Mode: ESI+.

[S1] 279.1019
150.0585/1.00 C5H12NO2S+ from *NC(CCSC)C(=O)O
104.0534/0.71 C4H10NS+ (C6H9NO5 lost)
133.0320/0.70 C5H9O2S+ from *C(CCSC)C(=O)O
84.0451/0.36 C4H6NO+ (C6H13NO4S lost)
279.0982/0.21 C10H19N2O5S+ (precursor)
130.0501/0.18 C5H8NO3+ from *C(=O)CCC(N)C(=O)O
216.0690/0.10 C9H14NO3S+ (CH5NO2 lost)
262.0745/0.09 C10H16NO5S+ (NH3 lost)
168.0658/0.09 C8H10NO3+ (C2H9NO2S lost)
102.0555/0.07 C4H8NO2+ from *CCC(N)C(=O)O
116.0709/0.04
136.0758/0.03
170.0636/0.03 C8H12NOS+ (C2H7NO4 lost)
261.1527/0.03
-> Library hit: gamma-Glutamylmethionine; C10H18N2O5S; [M+H]+; CSCCC(NC(=O)CCC(N)C(=O)O)C(=O)O. Stereochemistry is not determined. Belongs to Carboxylic acids and derivatives. Observed at 0.8 min.

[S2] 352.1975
202.1440/1.00 C10H20NO3+ (C5H10O5 lost)
334.1864/0.61 C15H28NO7+ (H2O lost)
352.1965/0.31 C15H30NO8+ (precursor)
220.1546/0.24 C10H22NO4+ (C5H8O4 lost)
184.1334/0.15 C10H18NO2+ (C5H12O6 lost)
298.1460/0.12
268.1375/0.12
316.1795/0.10
146.0814/0.09 C6H12NO3+
209.1400/0.06
237.1352/0.05
252.1426/0.04
100.1126/0.04
166.1229/0.04
-> Likely formula C15H29NO8 ([M+H]+, ion C15H30NO8+). Observed at 0.8 min.

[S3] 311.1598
88.1127/1.00 C5H14N+
136.0758/0.66 C8H10NO+ (C7H13NO4 lost)
311.1618/0.59 C15H23N2O5+ (precursor)
182.0815/0.58 C9H12NO3+ (C6H11NO2 lost)
265.1540/0.53 C14H21N2O3+ (CH2O2 lost)
261.1599/0.52
134.0966/0.49 C9H12N+ (C6H11NO5 lost)
247.1077/0.49 C13H15N2O3+ (C2H8O2 lost)
293.1143/0.37
164.1071/0.36 C10H14NO+ (C5H9NO4 lost)
146.0813/0.35 C6H12NO3+ (C9H11NO2 lost)
105.0704/0.34 C8H9+
116.0709/0.30 C5H10NO2+ (C10H13NO3 lost)
84.0450/0.29 C4H6NO+
-> Tentative composition C15H23N2O5+. Likely class: Carboxylic acids and derivatives. Observed at 0.8 min.

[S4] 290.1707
173.1286/1.00 C8H17N2O2+ (C4H7NO3 lost)
143.1180/0.88 C7H15N2O+ (C5H9NO4 lost)
86.0970/0.87 C5H12N+
187.1442/0.36 C9H19N2O2+ (C3H5NO3 lost)
171.1129/0.18 C8H15N2O2+ (C4H9NO3 lost)
201.1234/0.17 C9H17N2O3+ (C3H7NO2 lost)
120.0658/0.16 C4H10NO3+ (C8H14N2O2 lost)
159.0765/0.13 C6H11N2O3+ (C6H13NO2 lost)
272.1606/0.11 C12H22N3O4+ (H2O lost)
215.1393/0.10 C10H19N2O3+ (C2H5NO2 lost)
75.0560/0.08 C2H7N2O+
87.0559/0.07 C3H7N2O+
128.1072/0.06 C7H14NO+ (C5H10N2O4 lost)
101.0715/0.05 C4H9N2O+ (C8H15NO4 lost)
-> Likely formula C12H23N3O5 ([M+H]+, ion C12H24N3O5+). Observed at 0.8 min.

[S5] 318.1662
86.0970/1.00 C5H12N+
143.1180/0.58 C7H15N2O+ (C6H9NO5 lost)
185.1649/0.49 C10H21N2O+ (C3H3NO5 lost)
148.0605/0.28 C5H10NO4+ (C8H14N2O2 lost)
213.1598/0.17 C11H21N2O2+ (C2H3NO4 lost)
171.1128/0.12 C8H15N2O2+ (C5H9NO4 lost)
157.1337/0.08 C8H17N2O+ (C5H7NO5 lost)
130.0500/0.08 C5H8NO3+ (C8H16N2O3 lost)
102.0554/0.06 C4H8NO2+
84.0450/0.05 C4H6NO+
205.0821/0.05 C7H13N2O5+ (C6H11NO lost)
75.0560/0.04 C2H7N2O+
229.1182/0.03
197.1287/0.03
-> Likely formula C13H23N3O6 ([M+H]+, ion C13H24N3O6+). Likely class: Polypeptides. Observed at 0.9 min.
Chance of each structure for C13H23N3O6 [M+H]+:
Leu-Gly-Glu, CC(C)CC(N)C(=O)NCC(=O)NC(CCC(=O)O)C(=O)O, p=0.10
Ile-Gly-Glu, CCC(C)C(N)C(=O)NCC(=O)NC(CCC(=O)O)C(=O)O, p=0.04
not listed, p=0.86

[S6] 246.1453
166.0863/1.00 C9H12NO2+ (CH8N2O2 lost)
212.0918/0.90
141.1023/0.63 C7H13N2O+ (C3H7NO3 lost)
187.1078/0.61 C8H15N2O3+ (C2H5NO lost)
87.0559/0.47 C3H7N2O+ (C7H13NO3 lost)
229.1183/0.39 C10H17N2O4+ (NH3 lost)
86.0970/0.38 C5H12N+ (C5H8N2O4 lost)
200.1395/0.28 C9H18N3O2+ (CH2O2 lost)
110.0240/0.24 C5H4NO2+ (C5H16N2O2 lost)
132.1021/0.20 C6H14NO2+ (C4H6N2O2 lost)
143.1180/0.15 C7H15N2O+ (C3H5NO3 lost)
183.1129/0.15 C9H15N2O2+ (CH5NO2 lost)
211.1078/0.10 C10H15N2O3+ (H2O + NH3 lost)
113.1077/0.10 C6H13N2+ (C4H7NO4 lost)
-> Likely formula C10H19N3O4 ([M+H]+, ion C10H20N3O4+). Likely class: Carboxylic acids and derivatives. Observed at 0.9 min.
Chance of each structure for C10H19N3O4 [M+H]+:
Asparaginyl-Isoleucine, CCC(C)C(NC(=O)C(N)CC(N)=O)C(=O)O, p=0.18
Asn-Leu, CC(C)CC(NC(=O)C(N)CC(N)=O)C(=O)O, p=0.04
not listed, p=0.78

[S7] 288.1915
86.0970/1.00 C5H12N+
185.1650/0.76 C10H21N2O+ (C3H5NO3 lost)
213.1599/0.26 C11H21N2O2+ (C2H5NO2 lost)
175.1076/0.13 C7H15N2O3+ (C6H11NO lost)
129.1025/0.10 C6H13N2O+ (C7H13NO3 lost)
189.1235/0.07 C8H17N2O3+ (C5H9NO lost)
171.1130/0.03
84.0814/0.03
171.1494/0.02
130.0865/0.02
153.1025/0.01
229.1006/0.01
-> Likely formula C13H25N3O4 ([M+H]+, ion C13H26N3O4+). Likely class: Polypeptides. Observed at 0.9 min.

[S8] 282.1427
282.1432/1.00 C11H21N3NaO4+ (precursor)
169.0585/0.39 C5H10N2NaO3+ (C6H11NO lost)
151.0479/0.22 C5H8N2NaO2+ (C6H13NO2 lost)
152.0319/0.15 C5H7NNaO3+ (C6H14N2O lost)
166.0724/0.11
136.0619/0.07
179.1545/0.07
105.0703/0.05 C8H9+ (C3H12N3NaO4 lost)
211.1055/0.05 C8H16N2NaO3+ (C3H5NO lost)
264.1276/0.04
89.0425/0.04
197.1112/0.04
123.0536/0.02 C4H8N2NaO+ (C7H13NO3 lost)
180.0272/0.02 C6H7NNaO4+ (C5H14N2 lost)
-> Likely formula C11H21N3O4 ([M+Na]+, ion C11H21N3NaO4+). Likely class: Carboxylic acids and derivatives. This ion alone may not settle the call. Observed at 0.9 min.

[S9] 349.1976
295.1652/1.00 C15H23N2O4+ (3 H2O lost)
150.0914/0.42 C9H12NO+ (C6H17NO6 lost)
186.1125/0.37 C9H16NO3+ (C6H13NO4 lost)
331.1862/0.13 C15H27N2O6+ (H2O lost)
313.1756/0.12 C15H25N2O5+ (2 H2O lost)
249.1597/0.11 C14H21N2O2+ (CH8O5 lost)
168.1019/0.11 C9H14NO2+ (C6H15NO5 lost)
152.1070/0.11 C9H14NO+ (C6H15NO6 lost)
196.0970/0.07
217.1546/0.06 C10H21N2O3+ (C5H8O4 lost)
267.1703/0.06 C14H23N2O3+ (CH6O4 lost)
227.1389/0.05 C11H19N2O3+ (C4H10O4 lost)
105.0703/0.03
204.1229/0.03
-> Tentative composition C15H29N2O7+. Observed at 0.9 min.

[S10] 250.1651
232.1544/1.00 C11H22NO4+ (H2O lost)
250.1651/0.17 C11H24NO5+ (precursor)
214.1439/0.10 C11H20NO3+ (2 H2O lost)
100.1126/0.07 C6H14N+ (C5H10O5 lost)
176.0919/0.07 C7H14NO4+ (C4H10O lost)
166.1227/0.04
88.1127/0.03
104.0533/0.01
130.1228/0.01
-> Likely formula C11H23NO5 ([M+H]+, ion C11H24NO5+). Likely class: Organooxygen compounds. Observed at 1.0 min.
Chance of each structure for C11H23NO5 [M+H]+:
3,4,5,6-tetrahydroxy-2-(pentylamino)hexanal, CCCCCNC(C=O)C(O)C(O)C(O)CO, p=0.09
CC(C)CCNCC1OC(O)(CO)C(O)C1O, p=0.04
CC(C)CCNC(C=O)C(O)C(O)C(O)CO (in silico), p=0.03
not listed, p=0.84

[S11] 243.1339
86.0971/1.00 C5H12N+ (C6H7NO4 lost)
197.1287/0.71 C10H17N2O2+ (CH2O2 lost)
84.0451/0.68 C4H6NO+ (C7H13NO3 lost)
132.1021/0.65 C6H14NO2+ (C5H5NO2 lost)
127.0505/0.37 C5H7N2O2+ (C6H12O2 lost)
243.1304/0.18
129.0661/0.14 C5H9N2O2+ (C6H10O2 lost)
141.0660/0.07 C6H9N2O2+ (C5H10O2 lost)
216.0769/0.06
172.0870/0.06
117.0550/0.06 C5H9O3+ (C6H10N2O lost)
225.1233/0.06 C11H17N2O3+ (H2O lost)
89.0425/0.04
113.0213/0.04
-> The ion is C11H19N2O4+. Likely class: Carboxylic acids and derivatives. Observed at 1.0 min.

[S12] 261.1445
197.1284/1.00 C10H17N2O2+ (CH2O2 + H2O lost)
132.1020/0.82 C6H14NO2+ (C5H7NO3 lost)
86.0970/0.80 C5H12N+ (C6H9NO5 lost)
243.1336/0.73 C11H19N2O4+ (H2O lost)
84.0450/0.60 C4H6NO+ (C7H15NO4 lost)
102.0554/0.15 C4H8NO2+ (C7H13NO3 lost)
129.0660/0.10 C5H9N2O2+ (C6H12O3 lost)
225.1233/0.09 C11H17N2O3+ (2 H2O lost)
141.0658/0.08 C6H9N2O2+ (C5H12O3 lost)
87.1003/0.02
113.0713/0.02
244.1370/0.02
198.1315/0.02
162.0762/0.01
-> Likely formula C11H20N2O5 ([M+H]+, ion C11H21N2O5+). Likely class: Carboxylic acids and derivatives. Observed at 1.0 min.
Chance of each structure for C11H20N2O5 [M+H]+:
glutamylisoleucine, CCC(C)C(NC(=O)C(N)CCC(=O)O)C(=O)O, p=0.43
Glu-Leu, CC(C)CC(NC(=O)C(N)CCC(=O)O)C(=O)O, p=0.03
gamma-Glu-Ile, CCC(C)C(NC(=O)CCC(N)C(=O)O)C(=O)O, p=0.03
not listed, p=0.51

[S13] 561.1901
561.1905/1.00 C21H34N2NaO14+ (precursor)
268.0794/0.31 C10H15NNaO6+
489.1698/0.24 C18H30N2NaO12+ (C3H4O2 lost)
471.1589/0.18 C18H28N2NaO11+ (C3H6O3 lost)
358.1112/0.13 C13H21NNaO9+
226.0689/0.12 C8H13NNaO5+
244.0787/0.10 C8H15NNaO6+
286.0905/0.07 C10H17NNaO7+
138.0550/0.06 C7H8NO2+
388.1212/0.05 C14H23NNaO10+ (C7H11NO4 lost)
543.1783/0.04 C21H32N2NaO13+ (H2O lost)
351.1166/0.03 C14H20N2NaO7+
125.0213/0.02 C4H6NaO3+
86.0971/0.02 C5H12N+
-> [M+Na]+ of C21H34N2O14: (NAG)(DAM)-None, CC(=O)NC1C(OC2C(COC(C)=O)OC(O)C(NC(C)=O)C2OC(C)C(=O)O)OC(CO)C(O)C1O, or an isomer much like it. Likely class: Organooxygen compounds. Observed at 1.0 min.
Chance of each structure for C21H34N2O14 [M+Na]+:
(NAG)(DAM)-None, CC(=O)NC1C(OC2C(COC(C)=O)OC(O)C(NC(C)=O)C2OC(C)C(=O)O)OC(CO)C(O)C1O, p=0.48
(DAG)(NAM)-None, CC(=O)NC1C(OC2C(CO)OC(O)C(NC(C)=O)C2OC(C)C(=O)O)OC(COC(C)=O)C(O)C1O, p=0.07
not listed, p=0.45

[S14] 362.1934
86.0971/1.00 C5H12N+
187.1443/0.64 C9H19N2O2+ (C6H9NO5 lost)
215.1393/0.62 C10H19N2O3+ (C5H9NO4 lost)
249.1079/0.20 C9H17N2O6+ (C6H11NO lost)
148.0606/0.20 C5H10NO4+
243.1335/0.19 C11H19N2O4+ (C4H9NO3 lost)
120.0659/0.16 C4H10NO3+
231.0975/0.14 C9H15N2O5+ (C6H13NO2 lost)
142.1228/0.11 C8H16NO+
102.0554/0.11 C4H8NO2+
166.0862/0.10 C9H12NO2+ (C6H16N2O5 lost)
213.0875/0.09 C9H13N2O4+ (C6H15NO3 lost)
84.0451/0.09 C4H6NO+
197.1286/0.08 C10H17N2O2+ (C5H11NO5 lost)
-> Likely formula C15H27N3O7 ([M+H]+, ion C15H28N3O7+). Likely class: Polypeptides. Observed at 1.0 min.
Chance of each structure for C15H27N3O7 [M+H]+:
Leu-Thr-Glu, CC(C)CC(N)C(=O)NC(C(=O)NC(CCC(=O)O)C(=O)O)C(C)O, p=0.12
Ile-Thr-Glu, CCC(C)C(N)C(=O)NC(C(=O)NC(CCC(=O)O)C(=O)O)C(C)O, p=0.09
not listed, p=0.79

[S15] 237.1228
120.0811/1.00 C8H10N+ (C4H7NO3 lost)
137.0460/0.18
237.1195/0.14
140.0319/0.05
167.0816/0.04 C8H11N2O2+ (C4H6O lost)
138.0528/0.04
140.0685/0.03
219.1422/0.02
86.0970/0.02
84.0814/0.02
103.0542/0.01
106.0735/0.01
129.1028/0.01
220.0578/0.01
-> The ion is C12H17N2O3+. Possibly formed in the source. Observed at 1.0 min.

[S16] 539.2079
138.0552/1.00 C7H8NO2+
126.0553/0.95 C6H8NO2+
168.0658/0.73 C8H10NO3+
204.0869/0.51 C8H14NO5+ HexNAc oxonium
186.0763/0.30 C8H12NO4+
150.0551/0.27 C8H8NO2+
210.0763/0.26 C10H12NO4+
84.0450/0.20 C4H6NO+
109.0289/0.17 C6H5O2+
144.0658/0.17 C6H10NO3+
318.1185/0.11
228.0865/0.10
108.0448/0.09 C6H6NO+
246.0977/0.07
-> Putatively (NAG)(DAM)-None (C21H34N2O14, [M+H]+): CC(=O)NC1C(OC2C(COC(C)=O)OC(O)C(NC(C)=O)C2OC(C)C(=O)O)OC(CO)C(O)C1O. Compound class: Organooxygen compounds. Observed at 1.1 min.

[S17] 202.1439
202.1439/1.00 C10H20NO3+ (precursor)
146.0813/0.34 C6H12NO3+ (C4H8 lost)
184.1333/0.19 C10H18NO2+ (H2O lost)
130.1229/0.08 C7H16NO+ (C3H4O2 lost)
128.0709/0.07 C6H10NO2+ (C4H10O lost)
184.0975/0.06
114.0554/0.06 C5H8NO2+ (C5H12O lost)
174.0550/0.05
156.1022/0.04 C8H14NO2+ (C2H6O lost)
116.0710/0.04 C5H10NO2+ (C5H10O lost)
142.1228/0.04 C8H16NO+ (C2H4O2 lost)
142.0865/0.04 C7H12NO2+ (C3H8O lost)
86.0607/0.04 C4H8NO+ (C6H12O2 lost)
132.0657/0.03 C5H10NO3+ (C5H10 lost)
-> The ion is C10H20NO3+. Observed at 1.2 min.

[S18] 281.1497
136.0759/1.00 C8H10NO+ (C6H11NO3 lost)
182.0814/0.19 C9H12NO3+ (C5H9NO lost)
281.1499/0.19 C14H21N2O4+ (precursor)
120.0812/0.15 C8H10N+ (C6H11NO4 lost)
165.0549/0.08 C9H9O3+ (C5H12N2O lost)
119.0496/0.06 C8H7O+ (C6H14N2O3 lost)
123.0795/0.06
235.1444/0.05 C13H19N2O2+ (CH2O2 lost)
91.0548/0.05 C7H7+ (C7H14N2O4 lost)
253.1544/0.04
122.0604/0.03
121.0651/0.02
122.0715/0.02
116.0711/0.02
-> The ion is C14H21N2O4+. Likely class: Carboxylic acids and derivatives. Observed at 1.2 min.

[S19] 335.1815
281.1497/1.00 C14H21N2O4+ (3 H2O lost)
235.1442/0.33 C13H19N2O2+ (CH8O5 lost)
122.0603/0.30 C7H8NO+
158.0813/0.21 C7H12NO3+ (C7H15NO4 lost)
124.0760/0.15 C7H10NO+
317.1708/0.09 C14H25N2O6+ (H2O lost)
140.0708/0.08 C7H10NO2+ (C7H17NO5 lost)
299.1598/0.08 C14H23N2O5+ (2 H2O lost)
132.1021/0.08 C6H14NO2+
86.0970/0.07 C5H12N+
203.1391/0.07 C9H19N2O3+ (C5H8O4 lost)
213.1235/0.06 C10H17N2O3+ (C4H10O4 lost)
253.1548/0.05 C13H21N2O3+ (CH6O4 lost)
164.1072/0.04 C10H14NO+ (C4H13NO6 lost)
-> Likely formula C14H26N2O7 ([M+H]+, ion C14H27N2O7+). Observed at 1.2 min.

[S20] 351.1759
267.1341/1.00 C13H19N2O4+ (CH8O4 lost)
297.1445/0.82 C14H21N2O5+ (3 H2O lost)
251.1392/0.28 C13H19N2O3+ (CH8O5 lost)
221.1286/0.27 C12H17N2O2+ (C2H10O6 lost)
315.1556/0.21 C14H23N2O6+ (2 H2O lost)
86.0986/0.15
132.1038/0.11
201.1235/0.10 C9H17N2O3+ (C5H10O5 lost)
173.1287/0.09 C8H17N2O2+ (C6H10O6 lost)
108.0465/0.09
120.0828/0.09
156.0655/0.09 C7H10NO3+ (C7H17NO5 lost)
210.1123/0.09 C11H16NO3+ (C3H11NO5 lost)
333.1665/0.08 C14H25N2O7+ (H2O lost)
-> Likely formula C14H26N2O8 ([M+H]+, ion C14H27N2O8+). Likely class: Carboxylic acids and derivatives. Observed at 1.2 min.

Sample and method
Sample origin: Mus musculus
Acquired on: Q Exactive
Study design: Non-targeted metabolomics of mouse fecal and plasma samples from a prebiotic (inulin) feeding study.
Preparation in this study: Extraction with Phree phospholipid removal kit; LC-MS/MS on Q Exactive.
Treatment: inulin prebiotic
Material: feces
Extract: Phree phospholipid removal kit
Dataset: Plasma and Fecal Samples
Keywords: metabolomics, plasma
